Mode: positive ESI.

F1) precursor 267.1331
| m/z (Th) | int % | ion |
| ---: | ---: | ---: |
| 56.050 | 9 | C3H6N+ |
| 58.066 | 4 | C3H8N+ |
| 70.065 | 3 | C4H8N+ |
| 72.081 | 2 | C4H10N+ |
| 73.029 | 5 | C3H5O2+ |
| 74.060 | 100 | C3H8NO+ |
| 75.064 | 2 |  |
| 84.044 | 5 | C4H6NO+ |
| 84.081 | 2 | C5H10N+ |
| 86.097 | 3 | C5H12N+ |
| 89.060 | 5 |  |
| 91.054 | 3 | C7H7+ benzyl/tropylium |
| 100.076 | 2 |  |
| 101.071 | 2 | C4H9N2O+ |
| 120.081 | 39 | C8H10N+ phenylalanine immonium |
| 121.084 | 2 |  |
| 133.086 | 3 |  |
| 136.062 | 5 |  |
| 136.075 | 2 | C8H10NO+ |
| 149.060 | 1 | C9H9O2+ (piece *C(Cc1ccccc1)C(=O)O) |
| 166.086 | 56 | C9H12NO2+ (piece *NC(Cc1ccccc1)C(=O)O) |
| 167.090 | 3 |  |
| 176.107 | 1 | C11H14NO+ (loss of C2H5NO3) |
| 193.017 | 13 |  |
| 195.112 | 2 |  |
| 203.118 | 3 | C12H15N2O+ (loss of CH2O2 + H2O) |
| 211.028 | 10 |  |
| 221.128 | 10 | C12H17N2O2+ (loss of CH2O2) |
| 239.022 | 3 |  |
| 244.048 | 1 |  |
| 249.123 | 6 | C13H17N2O3+ (loss of H2O) |
| 257.033 | 4 |  |
| 267.134 | 24 | C13H19N2O4+ precursor |
Annotation: [M+H]+ of H-Thr-Phe-OH (C13H18N2O4); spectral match. CC(O)C(N)C(=O)NC(Cc1ccccc1)C(=O)O. Eluted at 56 s.

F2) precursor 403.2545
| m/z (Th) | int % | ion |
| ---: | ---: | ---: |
| 70.065 | 22 | C4H8N+ |
| 72.081 | 30 | C4H10N+ |
| 84.044 | 12 | C4H6NO+ |
| 84.081 | 58 | C5H10N+ |
| 86.097 | 60 | C5H12N+ |
| 99.055 | 8 | C4H7N2O+ |
| 101.107 | 15 | C5H13N2+ |
| 102.055 | 15 | C4H8NO2+ |
| 116.071 | 8 | C5H10NO2+ |
| 124.076 | 15 | C7H10NO+ |
| 129.102 | 87 | C6H13N2O+ |
| 130.050 | 18 | C5H8NO3+ |
| 130.086 | 44 | C6H12NO2+ |
| 147.076 | 30 | C5H11N2O3+ |
| 147.113 | 63 | C6H15N2O2+ |
| 152.071 | 7 | C8H10NO2+ |
| 155.082 | 9 | C7H11N2O2+ |
| 158.093 | 6 | C6H12N3O2+ |
| 158.118 | 100 | C8H16NO2+ |
| 173.092 | 13 | C7H13N2O3+ |
| 175.120 | 7 | C6H15N4O2+ |
| 184.134 | 7 | C10H18NO2+ |
| 186.113 | 34 | C9H16NO3+ |
| 187.087 | 15 | C11H11N2O+ |
| 187.108 | 7 | C8H15N2O3+ |
| 188.072 | 6 | C11H10NO2+ |
| 189.124 | 6 | C8H17N2O3+ |
| 200.139 | 14 | C9H18N3O2+ |
| 201.087 | 14 | C8H13N2O4+ |
| 201.124 | 7 | C9H17N2O3+ |
| 203.139 | 11 | C9H19N2O3+ |
| 211.143 | 8 | C11H19N2O2+ |
| 218.150 | 47 | C9H20N3O3+ |
| 230.130 | 7 |  |
| 232.165 | 18 | C10H22N3O3+ |
| 403.257 | 86 | C18H35N4O6+ precursor |
Annotation: Ion C18H35N4O6+, likely [M+H]+ of C18H34N4O6; structure open. (p = 0.97). Eluted at 56 s.

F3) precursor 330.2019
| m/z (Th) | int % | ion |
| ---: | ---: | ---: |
| 58.066 | 4 |  |
| 69.070 | 3 |  |
| 70.065 | 92 | C4H8N+ |
| 72.081 | 7 | C4H10N+ |
| 74.060 | 9 | C3H8NO+ |
| 83.049 | 10 | C5H7O+ |
| 84.044 | 4 | C4H6NO+ |
| 84.081 | 17 | C5H10N+ |
| 86.096 | 78 | C5H12N+ |
| 102.055 | 2 |  |
| 110.071 | 5 | C5H8N3+ |
| 116.071 | 100 | C5H10NO2+ |
| 120.066 | 3 |  |
| 128.107 | 2 |  |
| 129.102 | 19 | C6H13N2O+ |
| 130.050 | 11 | C5H8NO3+ |
| 130.086 | 5 | C6H12NO2+ |
| 142.123 | 17 | C8H16NO+ |
| 147.076 | 9 | C5H11N2O3+ |
| 152.107 | 4 | C9H14NO+ |
| 156.102 | 4 | C8H14NO2+ |
| 183.149 | 12 | C10H19N2O+ |
| 187.108 | 3 |  |
| 187.144 | 25 | C9H19N2O2+ |
| 197.129 | 3 |  |
| 197.166 | 2 |  |
| 199.107 | 7 | C9H15N2O3+ |
| 211.144 | 12 | C11H19N2O2+ |
| 215.139 | 22 | C10H19N2O3+ |
| 217.118 | 77 | C9H17N2O4+ |
| 218.122 | 3 |  |
| 227.103 | 5 | C10H15N2O4+ |
| 243.134 | 3 |  |
| 295.129 | 3 |  |
| 312.191 | 5 | C15H26N3O4+ (loss of H2O) |
| 330.204 | 15 | C15H28N3O5+ precursor |
Annotation: Ion C15H28N3O5+, likely [M+H]+ of C15H27N3O5; structure open. (p = 0.70). Eluted at 57 s.
Possible structures for C15H27N3O5 [M+H]+ (probability): Ile-Pro-Thr, CCC(C)C(N)C(=O)N1CCCC1C(=O)NC(C(=O)O)C(C)O, p=0.07 | Leu-Pro-Thr, CC(C)CC(N)C(=O)N1CCCC1C(=O)NC(C(=O)O)C(C)O, p=0.03 | not listed, p=0.90

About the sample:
Source given for the study: environmental samples
Mass spectrometer: Q Exactive
Preparation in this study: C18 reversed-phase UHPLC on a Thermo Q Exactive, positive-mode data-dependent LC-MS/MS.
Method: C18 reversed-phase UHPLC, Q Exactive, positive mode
Title: EMP 500 Metabolomics
